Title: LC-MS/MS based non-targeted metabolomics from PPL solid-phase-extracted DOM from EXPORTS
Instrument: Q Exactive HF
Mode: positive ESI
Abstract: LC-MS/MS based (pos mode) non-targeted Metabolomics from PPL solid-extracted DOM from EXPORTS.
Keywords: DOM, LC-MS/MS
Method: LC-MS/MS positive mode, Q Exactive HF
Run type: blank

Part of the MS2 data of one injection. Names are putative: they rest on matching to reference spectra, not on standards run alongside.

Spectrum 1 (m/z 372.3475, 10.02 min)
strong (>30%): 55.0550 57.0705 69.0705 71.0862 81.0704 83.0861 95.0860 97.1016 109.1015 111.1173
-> The ion is C22H46NO3+. Confidence 0.99.
Assigned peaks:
  55.0550 = C4H7+
  57.0705 = C4H9+
  69.0705 = C5H9+
  71.0862 = C5H11+
  81.0704 = C6H9+
  83.0861 = C6H11+
  95.0860 = C7H11+
  97.1016 = C7H13+
  109.1015 = C8H13+
  111.1173 = C8H15+

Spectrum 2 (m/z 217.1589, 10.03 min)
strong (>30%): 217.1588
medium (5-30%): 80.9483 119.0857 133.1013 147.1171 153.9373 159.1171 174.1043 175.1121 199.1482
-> The ion is C15H21O+. Confidence 1.00.
Assigned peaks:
  119.0857 = C9H11+ loss of C6H10O
  133.1013 = C10H13+ loss of C5H8O
  147.1171 = C11H15+ loss of C4H6O
  159.1171 = C12H15+ loss of C3H6O
  174.1043 = C12H14O+•
  175.1121 = C12H15O+ loss of C3H6
  199.1482 = C15H19+ loss of H2O
  217.1588 = precursor

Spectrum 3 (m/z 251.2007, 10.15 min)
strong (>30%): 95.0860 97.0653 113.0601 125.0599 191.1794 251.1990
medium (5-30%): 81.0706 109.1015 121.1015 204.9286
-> The ion is C16H27O2+. Confidence 1.00.
Assigned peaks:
  81.0706 = C6H9+ loss of C10H18O2
  95.0860 = C7H11+ loss of C9H16O2
  97.0653 = C6H9O+ loss of C10H18O
  109.1015 = C8H13+ loss of C8H14O2
  113.0601 = C6H9O2+ loss of C10H18
  121.1015 = C9H13+ loss of C7H14O2
  125.0599 = C7H9O2+ loss of C9H18
  191.1794 = C14H23+ loss of C2H4O2
  251.1990 = precursor

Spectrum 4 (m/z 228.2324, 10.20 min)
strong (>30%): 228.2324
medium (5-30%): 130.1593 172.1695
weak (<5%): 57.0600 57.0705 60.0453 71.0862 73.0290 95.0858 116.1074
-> C14H30NO+; most likely C14H29NO as [M+H]+. No structure assigned. Likely class: Fatty Acyls. Confidence 0.97.
Assigned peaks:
  57.0705 = C4H9+ loss of C10H21NO
  60.0453 = C2H6NO+ loss of C12H24
  71.0862 = C5H11+ loss of C9H19NO
  95.0858 = C7H11+ loss of C7H19NO
  116.1074 = C6H14NO+ loss of C8H16
  130.1593 = C8H20N+ loss of C6H10O
  172.1695 = C10H22NO+ loss of C4H8
  228.2324 = precursor

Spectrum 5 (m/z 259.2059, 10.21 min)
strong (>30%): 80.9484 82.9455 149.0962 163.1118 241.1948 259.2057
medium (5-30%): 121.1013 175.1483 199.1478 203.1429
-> The ion is C18H27O+. Confidence 1.00.
Assigned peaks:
  121.1013 = C9H13+ loss of C9H14O
  149.0962 = C10H13O+ loss of C8H14
  163.1118 = C11H15O+ loss of C7H12
  175.1483 = C13H19+ loss of C5H8O
  203.1429 = C14H19O+ loss of C4H8
  259.2057 = precursor

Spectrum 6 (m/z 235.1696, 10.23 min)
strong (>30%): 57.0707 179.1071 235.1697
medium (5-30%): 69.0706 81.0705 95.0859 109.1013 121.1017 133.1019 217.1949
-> C15H23O2+; most likely C15H22O2 as [M+H]+. No structure assigned. Confidence 0.97.
Assigned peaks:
  57.0707 = C4H9+ loss of C11H14O2
  69.0706 = C5H9+ loss of C10H14O2
  81.0705 = C6H9+ loss of C9H14O2
  95.0859 = C7H11+ loss of C8H12O2
  109.1013 = C8H13+ loss of C7H10O2
  121.1017 = C9H13+ loss of C6H10O2
  133.1019 = C10H13+ loss of C5H10O2
  179.1071 = C11H15O2+ loss of C4H8
  235.1697 = precursor
Candidates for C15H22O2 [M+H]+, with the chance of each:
  3,5-Ditert-butyl-4-hydroxybenzaldehyde, CC(C)(C)c1cc(C=O)cc(C(C)(C)C)c1O, p=22%
  3,5-Di-tert-butylsalicylaldehyde, CC(C)(C)c1cc(C=O)c(O)c(C(C)(C)C)c1, p=13%
  3,5-Di-tert-butylbenzoic acid, CC(C)(C)c1cc(C(=O)O)cc(C(C)(C)C)c1, p=4%
  none of these, p=61%

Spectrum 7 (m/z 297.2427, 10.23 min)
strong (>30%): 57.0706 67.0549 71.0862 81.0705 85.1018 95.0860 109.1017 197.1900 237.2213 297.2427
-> The ion is C18H33O3+. Confidence 1.00.
Assigned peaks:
  57.0706 = C4H9+
  67.0549 = C5H7+
  71.0862 = C5H11+
  81.0705 = C6H9+
  85.1018 = C6H13+
  95.0860 = C7H11+
  109.1017 = C8H13+ loss of C10H20O3
  197.1900 = C13H25O+ loss of C5H8O2
  237.2213 = C16H29O+ loss of C2H4O2
  297.2427 = precursor

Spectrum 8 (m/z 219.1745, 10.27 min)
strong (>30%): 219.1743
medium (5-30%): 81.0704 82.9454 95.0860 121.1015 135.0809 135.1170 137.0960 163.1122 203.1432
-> The ion is C15H23O+. Confidence 1.00.
Assigned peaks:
  81.0704 = C6H9+ loss of C9H14O
  95.0860 = C7H11+ loss of C8H12O
  121.1015 = C9H13+ loss of C6H10O
  135.0809 = C9H11O+ loss of C6H12
  135.1170 = C10H15+ loss of C5H8O
  137.0960 = C9H13O+ loss of C6H10
  163.1122 = C11H15O+ loss of C4H8
  203.1432 = C14H19O+ loss of CH4
  219.1743 = precursor
Candidates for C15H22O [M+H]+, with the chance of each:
  Nootkatone, C=C(C)C1CCC2=CC(=O)CC(C)C2(C)C1, p=26%
  3-ethenyl-3-methyl-2,6-bis(prop-1-en-2-yl)cyclohexan-1-one, C=CC1(C)CCC(C(=C)C)C(=O)C1C(=C)C, p=4%
  none of these, p=70%

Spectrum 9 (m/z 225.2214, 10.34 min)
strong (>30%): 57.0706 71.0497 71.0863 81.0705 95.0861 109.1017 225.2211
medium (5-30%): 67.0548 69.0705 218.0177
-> The ion is C15H29O+. Confidence 1.00.
Assigned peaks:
  57.0706 = C4H9+ loss of C11H20O
  67.0548 = C5H7+ loss of C10H22O
  69.0705 = C5H9+ loss of C10H20O
  71.0497 = C4H7O+ loss of C11H22
  71.0863 = C5H11+ loss of C10H18O
  81.0705 = C6H9+ loss of C9H20O
  95.0861 = C7H11+ loss of C8H18O
  109.1017 = C8H13+ loss of C7H16O
  225.2211 = precursor
Candidates, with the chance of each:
  pentadec-2-en-4-one, CC=CC(=O)CCCCCCCCCCC as [M+H]+, p=8%
  2-hydroxypentadecan-4-one, CCCCCCCCCCCC(=O)CC(C)O as [M+H-H2O]+, p=4%
  1-hydroxypentadecan-4-one, CCCCCCCCCCCC(=O)CCCO as [M+H-H2O]+, p=3%
  pentadec-3-en-2-one, CCCCCCCCCCCC=CC(C)=O as [M+H]+, p=3%
  none of these, p=82%

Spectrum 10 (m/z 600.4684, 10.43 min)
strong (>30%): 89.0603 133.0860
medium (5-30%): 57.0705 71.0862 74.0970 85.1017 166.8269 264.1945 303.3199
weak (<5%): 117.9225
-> The ion is C30H66NO10+. Likely class: Organooxygen compounds. Confidence 1.00.
Assigned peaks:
  57.0705 = C4H9+
  71.0862 = C5H11+
  85.1017 = C6H13+
  89.0603 = C4H9O2+
  133.0860 = C6H13O3+

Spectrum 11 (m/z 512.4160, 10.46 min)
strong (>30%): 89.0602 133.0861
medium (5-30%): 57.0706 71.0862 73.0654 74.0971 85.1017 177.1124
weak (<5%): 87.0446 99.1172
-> The ion is C26H58NO8+. Likely class: Organooxygen compounds. Confidence 1.00.
Assigned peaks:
  57.0706 = C4H9+
  71.0862 = C5H11+
  73.0654 = C4H9O+
  85.1017 = C6H13+
  87.0446 = C4H7O2+
  89.0602 = C4H9O2+
  133.0861 = C6H13O3+
  177.1124 = C8H17O4+

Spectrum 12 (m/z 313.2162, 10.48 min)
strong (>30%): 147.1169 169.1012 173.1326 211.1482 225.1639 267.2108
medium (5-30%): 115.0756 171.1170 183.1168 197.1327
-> The ion is C21H29O2+. Likely class: Prenol lipids. Confidence 1.00.
Assigned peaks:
  115.0756 = C6H11O2+ loss of C15H18
  147.1169 = C11H15+ loss of C10H14O2
  169.1012 = C13H13+ loss of C8H16O2
  171.1170 = C13H15+ loss of C8H14O2
  173.1326 = C13H17+ loss of C8H12O2
  183.1168 = C14H15+ loss of C7H14O2
  197.1327 = C15H17+ loss of C6H12O2
  211.1482 = C16H19+ loss of C5H10O2
  225.1639 = C17H21+ loss of C4H8O2
  267.2108 = C20H27+ loss of CH2O2

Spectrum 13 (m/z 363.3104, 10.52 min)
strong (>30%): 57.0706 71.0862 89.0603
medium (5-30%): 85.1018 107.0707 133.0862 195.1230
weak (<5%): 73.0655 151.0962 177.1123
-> C20H42O5, seen as [M+H]+. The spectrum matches 3,6,9,12-Tetraoxatetracosan-1-ol, CCCCCCCCCCCCOCCOCCOCCOCCO (MSI level 2). The spectrum does not place double bonds or branches.
Assigned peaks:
  57.0706 = C4H9+
  71.0862 = C5H11+
  73.0655 = C4H9O+
  85.1018 = C6H13+
  107.0707 = C4H11O3+
  151.0962 = C6H15O4+
  195.1230 = C8H19O5+ loss of C12H24

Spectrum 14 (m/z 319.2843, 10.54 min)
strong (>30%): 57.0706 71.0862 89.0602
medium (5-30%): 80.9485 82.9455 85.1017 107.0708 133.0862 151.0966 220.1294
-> Putatively Triethylene Glycol Monododecyl Ether (C18H38O4, [M+H]+): CCCCCCCCCCCCOCCOCCOCCO Branching and double-bond position are not determined by this spectrum.
Assigned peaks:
  57.0706 = C4H9+
  71.0862 = C5H11+
  85.1017 = C6H13+
  107.0708 = C4H11O3+
  151.0966 = C6H15O4+ loss of C12H24

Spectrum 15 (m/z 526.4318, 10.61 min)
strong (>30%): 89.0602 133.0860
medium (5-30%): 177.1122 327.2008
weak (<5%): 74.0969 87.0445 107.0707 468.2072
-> C27H60NO8+; most likely C27H56O8 as [M+NH4]+. No structure assigned. Likely class: Organooxygen compounds. Confidence 0.98.
Candidates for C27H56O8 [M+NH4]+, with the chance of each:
  CCCCCCCCCCCCCOCCOCCOCCOCCOCCOCCOCCO, p=19%
  CCCCCCCCCCCC(C)OCCOCCOCCOCCOCCOCCOCCO (in silico), p=10%
  none of these, p=71%

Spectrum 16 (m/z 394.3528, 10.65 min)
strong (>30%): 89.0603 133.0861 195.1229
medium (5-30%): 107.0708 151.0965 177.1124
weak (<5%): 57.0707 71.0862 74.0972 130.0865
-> C21H48NO5+; most likely C21H44O5 as [M+NH4]+. No structure assigned. Likely class: Organooxygen compounds. Confidence 0.98.
Assigned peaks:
  107.0708 = C4H11O3+
  151.0965 = C6H15O4+
  195.1229 = C8H19O5+ loss of C13H29N
Candidates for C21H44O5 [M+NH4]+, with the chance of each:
  2-[2-[2-(2-tridecoxyethoxy)ethoxy]ethoxy]ethanol, CCCCCCCCCCCCCOCCOCCOCCOCCO, p=13%
  2-[2-[2-(2-tridecan-7-yloxyethoxy)ethoxy]ethoxy]ethanol, CCCCCCC(CCCCCC)OCCOCCOCCOCCO, p=6%
  CCCCCCCCCCCC(C)OCCOCCOCCOCCO (in silico), p=4%
  none of these, p=77%

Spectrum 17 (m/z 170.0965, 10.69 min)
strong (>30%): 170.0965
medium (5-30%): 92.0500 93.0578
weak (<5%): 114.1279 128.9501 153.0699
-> The ion is C12H12N+. Likely class: Benzene and substituted derivatives. Confidence 1.00.
Assigned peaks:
  92.0500 = C6H6N+ loss of C6H6
  93.0578 = C6H7N+•
  170.0965 = precursor

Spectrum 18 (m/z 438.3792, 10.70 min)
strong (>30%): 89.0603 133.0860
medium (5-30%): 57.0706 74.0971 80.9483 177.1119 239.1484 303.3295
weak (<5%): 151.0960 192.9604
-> The ion is C23H52NO6+. Likely class: Organooxygen compounds. Confidence 0.97.
Assigned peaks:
  57.0706 = C4H9+

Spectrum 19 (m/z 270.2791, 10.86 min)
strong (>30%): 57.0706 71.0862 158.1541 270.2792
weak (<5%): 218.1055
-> C17H36NO+; most likely C17H35NO as [M+H]+. No structure assigned. Confidence 0.97.
Assigned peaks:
  57.0706 = C4H9+
  71.0862 = C5H11+ loss of C12H25NO
  158.1541 = C9H20NO+ loss of C8H16
  270.2792 = precursor
Candidates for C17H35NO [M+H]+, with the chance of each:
  N,N-bis(2-ethylhexyl)formamide, CCCCC(CC)CN(C=O)CC(CC)CCCC, p=28%
  N,N-dioctylformamide, CCCCCCCCN(C=O)CCCCCCCC, p=6%
  N-octylnonanamide, CCCCCCCCNC(=O)CCCCCCCC, p=4%
  none of these, p=62%

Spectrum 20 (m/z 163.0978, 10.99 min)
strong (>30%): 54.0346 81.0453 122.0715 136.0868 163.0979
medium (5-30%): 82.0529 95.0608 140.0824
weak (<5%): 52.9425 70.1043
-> The ion is C8H11N4+. Confidence 1.00.
Assigned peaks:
  54.0346 = C3H4N+ loss of C5H7N3
  81.0453 = C4H5N2+ loss of C4H6N2
  95.0608 = C5H7N2+ loss of C3H4N2
  122.0715 = C6H8N3+ loss of C2H3N
  136.0868 = C7H10N3+ loss of HCN
  163.0979 = precursor
